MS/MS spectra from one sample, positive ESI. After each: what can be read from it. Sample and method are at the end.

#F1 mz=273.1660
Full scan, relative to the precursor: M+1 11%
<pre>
70.0647,0.562 "C4H8N+"
95.0598,0.180 "C5H7N2+"
98.0594,0.197 "C5H8NO+"
112.0863,0.266 "C5H10N3+"
115.0859,0.320 "C5H11N2O+"
140.0810,0.247 "C6H10N3O+"
196.1070,0.227 "C9H14N3O2+ (loss of CH7N3O)"
214.1176,0.172 "C9H16N3O3+ (loss of CH5N3)"
256.1394,0.118 "C10H18N5O3+ (loss of NH3)"
273.1659,1.000 "C10H21N6O3+ precursor"
</pre>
Ion C10H21N6O3+, likely [M+H]+ of C10H20N6O3; structure open. Class: Carboxylic acids and derivatives. Estimated probability 0.98. It comes off at 9.2 min. Collision energy 35.

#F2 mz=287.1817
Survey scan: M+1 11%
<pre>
70.0647,0.530 "C4H8N+"
86.0595,0.279 "C4H8NO+"
98.0595,0.153 "C5H8NO+"
112.0863,0.305 "C5H10N3+"
114.0543,0.326 "C5H8NO2+"
115.0859,0.503 "C5H11N2O+"
129.1015,0.136 "C6H13N2O+"
157.1077,0.268 "C6H13N4O+"
270.1554,0.103 "C11H20N5O3+ (loss of NH3)"
287.1815,1.000 "C11H23N6O3+ precursor"
</pre>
Ion C11H23N6O3+, likely [M+H]+ of C11H22N6O3; structure open. Class: Carboxylic acids and derivatives. Estimated probability 0.98. It comes off at 8.9 min. Collision energy 35.

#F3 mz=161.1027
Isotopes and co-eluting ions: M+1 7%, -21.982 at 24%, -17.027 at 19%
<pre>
60.0553,0.196
72.0440,0.181 "C3H6NO+ (loss of C2H7N3O)"
74.0232,0.053 "C2H4NO2+ (loss of C3H9N3)"
84.0439,0.143 "C4H6NO+ (loss of CH7N3O)"
85.0281,0.053
93.9326,0.052
102.0544,1.000 "C4H8NO2+ (loss of CH5N3)"
116.0810,0.067 "C4H10N3O+ (loss of CH3NO)"
144.0761,0.466 "C5H10N3O2+ (loss of NH3)"
161.1027,0.076 "C5H13N4O2+ precursor"
</pre>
Ion C5H13N4O2+, likely [M+H]+ of C5H12N4O2; structure open. Estimated probability 0.95. It comes off at 9.0 min. Collision energy 35.
Ranked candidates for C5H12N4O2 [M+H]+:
- 4-(diaminomethylideneamino)-2-hydroxybutanamide, N=C(N)NCCC(O)C(N)=O (in silico): 20%
- 2-amino-4-(diaminomethylideneamino)butanoic acid, NC(N)=NCCC(N)C(=O)O: 6%
- other: 74%

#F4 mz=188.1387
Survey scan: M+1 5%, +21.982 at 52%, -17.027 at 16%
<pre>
58.0059,0.101
69.0696,0.150 "C5H9+"
70.0648,0.189 "C4H8N+"
79.0537,0.155 "C6H7+"
84.0803,0.876 "C5H10N+"
96.0803,0.158 "C6H10N+ (loss of C2H8N2O2)"
114.0907,0.375 "C6H12NO+ (loss of C2H6N2O)"
129.1017,1.000 "C6H13N2O+ (loss of C2H5NO)"
154.0853,0.128
171.1120,0.196 "C8H15N2O2+ (loss of NH3)"
</pre>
Ion C8H18N3O2+, likely [M+H]+ of C8H17N3O2; structure open. Estimated probability 0.91. It comes off at 9.3 min. Collision energy 35.
Ranked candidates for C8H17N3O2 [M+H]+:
- 6-amino-N-(2-amino-2-oxoethyl)hexanamide, NCCCCCC(=O)NCC(N)=O: 12%
- NCCCCCC(=O)NC(=O)CN (in silico): 8%
- other: 80%

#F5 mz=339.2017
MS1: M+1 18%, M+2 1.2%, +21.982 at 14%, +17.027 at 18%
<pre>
70.0648,0.452 "C4H8N+"
72.0805,0.265 "C4H10N+"
86.0597,0.190 "C4H8NO+"
114.0545,0.116 "C5H8NO2+"
129.1018,1.000 "C6H13N2O+"
142.0493,0.074 "C6H8NO3+"
211.1068,0.102 "C10H15N2O3+"
242.1490,0.812 "C11H20N3O3+ (loss of C5H7NO)"
252.1333,0.074 "C12H18N3O3+ (loss of C4H9NO)"
339.2016,0.917 "C16H27N4O4+ precursor"
</pre>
Ion C16H27N4O4+, likely [M+H]+ of C16H26N4O4; structure open. Class: Carboxylic acids and derivatives. Estimated probability 0.93. It comes off at 8.8 min. Collision energy 35.

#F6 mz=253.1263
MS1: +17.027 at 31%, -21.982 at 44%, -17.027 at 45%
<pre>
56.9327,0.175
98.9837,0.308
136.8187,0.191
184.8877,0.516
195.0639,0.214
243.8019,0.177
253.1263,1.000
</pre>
Not annotated. It comes off at 9.0 min. Collision energy 35.

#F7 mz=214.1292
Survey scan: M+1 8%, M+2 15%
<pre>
69.0444,0.032
98.0708,1.000 "C4H8N3+"
140.0812,0.164 "C6H10N3O+ (loss of C2H6N2O)"
169.1077,0.119 "C7H13N4O+ (loss of CH3NO)"
197.1029,0.033
214.1291,0.591 "C8H16N5O2+ precursor"
</pre>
Ion C8H16N5O2+, likely [M+H]+ of C8H15N5O2; structure open. Class: Carboxylic acids and derivatives. Estimated probability 0.94. It comes off at 8.9 min. Collision energy 35.

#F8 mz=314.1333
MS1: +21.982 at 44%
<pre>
58.9082,0.218
61.0188,0.240
70.0647,0.714 "C4H8N+"
86.0596,0.373 "C4H8NO+"
114.0544,0.613 "C5H8NO2+"
116.0701,1.000 "C5H10NO2+"
142.0493,0.260 "C6H8NO3+"
179.9502,0.250
202.0668,0.285
259.0902,0.260 "C10H15N2O6+ (loss of C3H5N)"
</pre>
Ion C13H20N3O6+, likely [M+H]+ of C13H19N3O6; structure open. Class: Carboxylic acids and derivatives. Estimated probability 0.93. It comes off at 9.1 min. Collision energy 35.

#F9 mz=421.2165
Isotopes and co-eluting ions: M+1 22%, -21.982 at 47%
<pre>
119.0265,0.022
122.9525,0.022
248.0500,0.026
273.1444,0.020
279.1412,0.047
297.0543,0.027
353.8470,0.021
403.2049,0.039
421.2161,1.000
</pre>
Not annotated. It comes off at 9.1 min. Collision energy 35.

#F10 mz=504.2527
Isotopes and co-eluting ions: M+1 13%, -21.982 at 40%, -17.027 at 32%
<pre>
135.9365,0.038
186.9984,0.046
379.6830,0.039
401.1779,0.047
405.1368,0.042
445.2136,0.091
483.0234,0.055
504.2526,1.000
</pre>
Not annotated. It comes off at 9.3 min. Collision energy 35.

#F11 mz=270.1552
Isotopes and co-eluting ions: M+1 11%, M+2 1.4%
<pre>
86.0596,0.075 "C4H8NO+"
98.0595,0.044 "C5H8NO+"
120.0802,0.044 "C8H10N+"
141.0653,0.190 "C6H9N2O2+"
165.1016,0.138 "C9H13N2O+"
183.1120,0.071 "C9H15N2O2+ (loss of C2H5N3O)"
210.1228,0.076 "C10H16N3O2+ (loss of CH4N2O)"
211.1069,1.000 "C10H15N2O3+ (loss of CH5N3)"
270.1549,0.634 "C11H20N5O3+ precursor"
</pre>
Ion C11H20N5O3+, likely [M+H]+ of C11H19N5O3; structure open. Class: Carboxylic acids and derivatives. Estimated probability 0.95. It comes off at 9.2 min. Collision energy 35.
Ranked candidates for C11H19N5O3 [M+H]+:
- N=C(N)NCCCC1NC(=O)C2CC(O)CN2C1=O (in silico): 15%
- NC(N)=NCCCC1NC2CCC(C(=O)O)N2C1=O (in silico): 3%
- other: 82%

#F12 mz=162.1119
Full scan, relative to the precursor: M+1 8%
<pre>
58.0648,0.642 "C3H8N+"
59.0726,0.417
60.0804,0.077 "C3H10N+"
103.0384,0.024
162.1118,1.000 "C7H16NO3+ precursor"
</pre>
The ion is C7H16NO3+. Estimated probability 1.00. It comes off at 9.2 min. Collision energy 35.

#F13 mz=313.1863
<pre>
70.0647,1.000 "C4H8N+"
86.0596,0.304 "C4H8NO+"
103.0862,0.059 "C4H11N2O+"
112.0751,0.658 "C6H10NO+"
112.0862,0.104 "C5H10N3+"
120.9399,0.048
140.0699,0.332 "C7H10NO2+"
209.1978,0.054
216.1333,0.418 "C9H18N3O3+ (loss of C5H7NO)"
296.1709,0.173
</pre>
Ion C14H25N4O4+, likely [M+H]+ of C14H24N4O4; structure open. Class: Carboxylic acids and derivatives. Estimated probability 0.98. It comes off at 8.8 min. Collision energy 35.

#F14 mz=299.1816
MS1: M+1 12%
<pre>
70.0647,0.417 "C4H8N+"
95.0598,0.122 "C5H7N2+"
98.0594,0.699 "C5H8NO+"
126.0543,0.163 "C6H8NO2+"
143.0808,0.117 "C6H11N2O2+"
222.1226,0.181 "C11H16N3O2+ (loss of CH7N3O)"
240.1330,0.096 "C11H18N3O3+ (loss of CH5N3)"
265.1285,0.116
282.1550,0.140 "C12H20N5O3+ (loss of NH3)"
299.1813,1.000 "C12H23N6O3+ precursor"
</pre>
Ion C12H23N6O3+, likely [M+H]+ of C12H22N6O3; structure open. Class: Carboxylic acids and derivatives. Estimated probability 0.93. It comes off at 8.9 min. Collision energy 35.
Ranked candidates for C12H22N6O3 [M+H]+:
- NC(=O)C(CCCN=C(N)N)NC(=O)CN1CCCC1=O (in silico): 9%
- NC(=O)C(CCCN=C(N)N)NC(=O)C1CCCN1C=O (in silico): 5%
- other: 86%

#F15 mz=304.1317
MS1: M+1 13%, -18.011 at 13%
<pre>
70.0647,1.000 "C4H8N+"
76.0816,0.106
91.0538,0.246 "C7H7+"
104.0525,0.134 "C4H10NS+"
153.1015,0.429 "C8H13N2O+"
178.1245,0.099 "C8H20NOS+"
201.1044,0.257 "C9H17N2OS+"
205.9098,0.104
208.8821,0.151
229.0996,0.123 "C10H17N2O2S+ (loss of C2H5NO2)"
</pre>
Ion C12H22N3O4S+, likely [M+H]+ of C12H21N3O4S; structure open. Class: Carboxylic acids and derivatives. Estimated probability 0.93. It comes off at 8.8 min. Collision energy 35.
Ranked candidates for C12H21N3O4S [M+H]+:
- Pro-Met-Gly, CSCCC(NC(=O)C1CCCN1)C(=O)NCC(=O)O: 50%
- other: 50%

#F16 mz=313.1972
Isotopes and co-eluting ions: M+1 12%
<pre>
70.0647,0.313 "C4H8N+"
100.0751,0.161 "C5H10NO+"
112.0751,0.075 "C6H10NO+"
115.0859,0.358 "C5H11N2O+"
127.0859,0.069 "C6H11N2O+"
142.0967,0.101 "C6H12N3O+"
155.0808,0.055 "C7H11N2O2+"
209.1275,0.087 "C11H17N2O2+"
254.1490,0.084 "C12H20N3O3+ (loss of CH5N3)"
313.1971,1.000 "C13H25N6O3+ precursor"
</pre>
Ion C13H25N6O3+, likely [M+H]+ of C13H24N6O3; structure open. Class: Carboxylic acids and derivatives. Estimated probability 0.95. It comes off at 9.0 min. Collision energy 35.
Ranked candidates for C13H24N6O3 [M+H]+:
- NC(=O)C1CCCN1C(=O)CNC(=O)CCCCN=C(N)N (in silico): 22%
- other: 78%

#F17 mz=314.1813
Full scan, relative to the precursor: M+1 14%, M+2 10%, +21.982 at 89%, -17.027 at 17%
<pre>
70.0647,1.000 "C4H8N+"
129.0653,0.081 "C5H9N2O2+"
129.1009,0.060 "C6H13N2O+"
141.1015,0.297 "C7H13N2O+"
169.0964,0.317 "C8H13N2O2+"
226.1181,0.258 "C10H16N3O3+ (loss of C3H8N2O)"
269.1596,0.115 "C12H21N4O3+ (loss of CH3NO)"
279.2314,0.068
297.1548,0.166 "C13H21N4O4+ (loss of NH3)"
314.1818,0.126 "C13H24N5O4+ precursor"
</pre>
Ion C13H24N5O4+, likely [M+H]+ of C13H23N5O4; structure open. Class: Polypeptides. Estimated probability 0.95. It comes off at 9.3 min. Collision energy 35.

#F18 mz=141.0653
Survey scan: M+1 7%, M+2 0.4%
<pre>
54.0335,0.266 "C3H4N+ (loss of C3H5NO2)"
59.0600,0.046 "C2H7N2+ (loss of C4H2O2)"
70.0647,0.009
72.0440,0.216 "C3H6NO+ (loss of C3H3NO)"
82.0283,0.009
100.0753,0.008
123.0545,0.011 "C6H7N2O+ (loss of H2O)"
141.0652,1.000 "C6H9N2O2+ precursor"
</pre>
The ion is C6H9N2O2+. Estimated probability 1.00. It comes off at 9.1 min. Collision energy 35.

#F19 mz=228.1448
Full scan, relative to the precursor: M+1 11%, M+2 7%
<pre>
70.0649,0.070 "C4H8N+"
90.9762,0.172
91.9796,0.059
98.0595,0.306 "C5H8NO+"
99.0548,0.159 "C4H7N2O+"
141.1016,0.687 "C7H13N2O+ (loss of C2H5N3O)"
169.0964,1.000 "C8H13N2O2+ (loss of CH5N3)"
211.1181,0.129 "C9H15N4O2+ (loss of NH3)"
219.2386,0.059
228.1447,0.498 "C9H18N5O2+ precursor"
</pre>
Ion C9H18N5O2+, likely [M+H]+ of C9H17N5O2; structure open. Class: Carboxylic acids and derivatives. Estimated probability 0.96. It comes off at 8.9 min. Collision energy 35.
Ranked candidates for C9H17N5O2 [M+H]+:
- CC1NC(=O)C(CCCNC(=N)N)NC1=O (in silico): 15%
- other: 85%

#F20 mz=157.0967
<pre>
53.0522,0.047
56.0491,0.216 "C3H6N+"
61.0073,0.044
74.9873,0.049
82.0647,0.625 "C5H8N+ (loss of C2H5NO2)"
101.0703,0.101 "C4H9N2O+ (loss of C3H4O)"
111.0911,1.000 "C6H11N2+ (loss of CH2O2)"
146.0795,0.045
153.1820,0.043
157.0965,0.746 "C7H13N2O2+ precursor"
</pre>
The ion is C7H13N2O2+. Class: Carboxylic acids and derivatives. May be an in-source fragment. Estimated probability 1.00. It comes off at 8.9 min. Collision energy 35.

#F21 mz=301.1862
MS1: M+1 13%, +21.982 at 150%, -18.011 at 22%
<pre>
68.0491,0.088 "C4H6N+"
86.0596,1.000 "C4H8NO+"
86.0960,0.289 "C5H12N+"
131.0809,0.732 "C5H11N2O2+"
143.0809,0.129 "C6H11N2O2+"
143.1174,0.133 "C7H15N2O+"
164.9197,0.113
171.0755,0.068 "C7H11N2O3+"
173.1277,0.066 "C8H17N2O2+"
188.1022,0.536 "C7H14N3O3+"
</pre>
Ion C13H25N4O4+, likely [M+H]+ of C13H24N4O4; structure open. Class: Carboxylic acids and derivatives. Estimated probability 0.99. It comes off at 9.1 min. Collision energy 35.
Ranked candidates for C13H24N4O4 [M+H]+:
- CC(C)CC(N)C(=O)NCC(=O)N1CC(O)CC1C(N)=O (in silico): 14%
- CCC(C)C(N)C(=O)NCC(=O)N1CC(O)CC1C(N)=O (in silico): 8%
- other: 78%

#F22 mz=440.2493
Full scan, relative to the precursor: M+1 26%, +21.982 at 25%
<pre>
70.0647,1.000 "C4H8N+"
127.0858,0.347 "C6H11N2O+"
155.0808,0.394 "C7H11N2O2+"
169.1326,0.379 "C9H17N2O+"
173.0912,0.113 "C7H13N2O3+"
187.1069,0.487 "C8H15N2O3+"
197.1278,0.182 "C10H17N2O2+"
244.1284,0.461 "C10H18N3O4+"
353.1801,0.126 "C16H25N4O5+ (loss of C4H9NO)"
440.2497,0.832 "C20H34N5O6+ precursor"
</pre>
Ion C20H34N5O6+, likely [M+H]+ of C20H33N5O6; structure open. Class: Polypeptides. Estimated probability 0.93. It comes off at 9.0 min. Collision energy 35.
Ranked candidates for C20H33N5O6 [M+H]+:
- CC(NC(=O)C1CCCN1C(=O)CNC(=O)C(NC(=O)C1CCCN1)C(C)C)C(=O)O (in silico): 14%
- other: 86%

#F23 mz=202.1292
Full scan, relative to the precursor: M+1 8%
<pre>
70.0648,0.667 "C4H8N+"
95.0599,0.172 "C5H7N2+"
97.0756,0.080 "C5H9N2+"
98.0596,1.000 "C5H8NO+"
112.0864,0.200 "C5H10N3+ (loss of C2H6N2O2)"
115.0860,0.623 "C5H11N2O+ (loss of C2H5N3O)"
143.0809,0.642 "C6H11N2O2+ (loss of CH5N3)"
157.1077,0.413 "C6H13N4O+ (loss of CH3NO)"
185.1025,0.131 "C7H13N4O2+ (loss of NH3)"
202.1290,0.576 "C7H16N5O2+ precursor"
</pre>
Ion C7H16N5O2+, likely [M+H]+ of C7H15N5O2; structure open. Class: Carboxylic acids and derivatives. Estimated probability 0.99. It comes off at 9.2 min. Collision energy 35.
Ranked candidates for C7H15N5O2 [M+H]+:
- NC(N)=NCCCC(N)C(=O)NC=O (in silico): 8%
- 5-(diaminomethylideneamino)-2-formamidopentanamide, NC(=O)C(CCCN=C(N)N)NC=O (in silico): 7%
- 2-(diaminomethylideneamino)-5-formamidopentanamide, NC(=O)C(CCCNC=O)N=C(N)N: 3%
- other: 82%

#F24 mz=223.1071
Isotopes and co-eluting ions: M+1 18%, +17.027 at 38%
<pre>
73.0280,0.043 "C3H5O2+"
103.0537,0.068 "C8H7+"
120.0801,1.000 "C8H10N+"
166.0854,0.236 "C9H12NO2+ (loss of C2H3NO)"
177.1012,0.062 "C10H13N2O+ (loss of CH2O2)"
</pre>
Glycyl-phenylalanine, NCC(=O)NC(Cc1ccccc1)C(=O)O or a close isomer (C11H14N2O3, [M+H]+). Class: Carboxylic acids and derivatives. Estimated probability 0.93. It comes off at 8.9 min. Collision energy 35.
Ranked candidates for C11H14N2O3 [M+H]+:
- Glycyl-phenylalanine, NCC(=O)NC(Cc1ccccc1)C(=O)O: 93%
- other: 7%

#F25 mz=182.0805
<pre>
91.0538,0.827 "C7H7+ benzyl/tropylium"
95.0487,0.411 "C6H7O+ (piece *c1ccc(O)cc1)"
123.0435,0.364 "C7H7O2+ (loss of C2H5NO)"
136.0751,1.000 "C8H10NO+ tyrosine immonium"
165.0537,0.359 "C9H9O3+ (loss of NH3)"
</pre>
[M+H]+, C9H11NO3, c1(CC(N)C(=O)O)ccc(O)cc1, Tyrosine [level 2] Stereochemistry is not determined. Belongs to Carboxylic acids and derivatives. It comes off at 9.2 min. Collision energy 35.

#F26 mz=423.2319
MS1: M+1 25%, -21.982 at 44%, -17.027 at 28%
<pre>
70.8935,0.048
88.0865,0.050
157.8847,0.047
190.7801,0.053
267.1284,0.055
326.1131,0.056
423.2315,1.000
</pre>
No annotation. It comes off at 9.1 min. Collision energy 35.

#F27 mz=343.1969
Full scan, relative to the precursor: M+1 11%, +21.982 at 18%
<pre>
70.0647,1.000 "C4H8N+"
72.0804,0.198 "C4H10N+"
127.0860,0.311 "C6H11N2O+"
155.0809,0.155 "C7H11N2O2+"
157.0959,0.046 "C7H13N2O2+"
169.1326,0.104 "C9H17N2O+"
173.0916,0.094 "C7H13N2O3+"
187.1069,0.840 "C8H15N2O3+"
215.1384,0.163 "C10H19N2O3+"
244.1284,0.234 "C10H18N3O4+ (loss of C5H9NO)"
</pre>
Ion C15H27N4O5+, likely [M+H]+ of C15H26N4O5; structure open. Class: Polypeptides. Estimated probability 0.97. It comes off at 9.2 min. Collision energy 35.
Ranked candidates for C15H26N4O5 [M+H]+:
- CC(NC(=O)C1CCCN1C(=O)CNC(=O)C(N)C(C)C)C(=O)O (in silico): 23%
- other: 77%

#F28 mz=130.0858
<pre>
56.0491,0.090 "C3H6N+ (loss of C3H6O2)"
57.0695,0.059 "C4H9+ (loss of C2H3NO2)"
84.0803,1.000 "C5H10N+ (loss of CH2O2)"
88.1116,0.075
130.0856,0.129 "C6H12NO2+ precursor"
</pre>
Ion C6H12NO2+, likely [M+H]+ of C6H11NO2; structure open. Class: Carboxylic acids and derivatives. Estimated probability 0.95. It comes off at 9.2 min. Collision energy 35.
Ranked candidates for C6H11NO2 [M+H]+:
- Pipecolic acid, O=C(O)C1CCCCN1: 36%
- cycloleucine, NC1(C(=O)O)CCCC1: 4%
- N-Methyl-L-proline, CN1CCCC1C(=O)O: 4%
- other: 56%

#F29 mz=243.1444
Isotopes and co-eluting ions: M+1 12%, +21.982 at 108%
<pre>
70.0647,1.000 "C4H8N+"
141.1015,0.227 "C7H13N2O+"
169.0964,0.134 "C8H13N2O2+ (loss of C2H6N2O)"
</pre>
Ion C10H19N4O3+, likely [M+H]+ of C10H18N4O3; structure open. Class: Carboxylic acids and derivatives. Estimated probability 1.00. It comes off at 9.2 min. Collision energy 35.
Ranked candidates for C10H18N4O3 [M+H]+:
- CC(NC(=O)C1CCCN1)C(=O)NCC(N)=O (in silico): 23%
- other: 77%

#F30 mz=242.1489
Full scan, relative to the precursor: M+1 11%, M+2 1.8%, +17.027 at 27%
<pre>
68.0490,0.041 "C4H6N+"
70.0647,1.000 "C4H8N+"
86.0596,0.400 "C4H8NO+"
114.0543,0.039
145.0965,0.993 "C6H13N2O2+ (loss of C5H7NO)"
242.1491,0.165 "C11H20N3O3+ precursor"
</pre>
The ion is C11H20N3O3+. Class: Carboxylic acids and derivatives. Estimated probability 0.99. It comes off at 8.9 min. Collision energy 35.

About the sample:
Source: Homo sapiens
Mass spectrometer: Obitrap ID-X Tribrid
Clinical group: deceased body donor
Material: tibial bone
Decomposition stage: Skeletonised
Method: HILIC, positive ESI, metabolomics
Time: 834 days post-mortem
Project: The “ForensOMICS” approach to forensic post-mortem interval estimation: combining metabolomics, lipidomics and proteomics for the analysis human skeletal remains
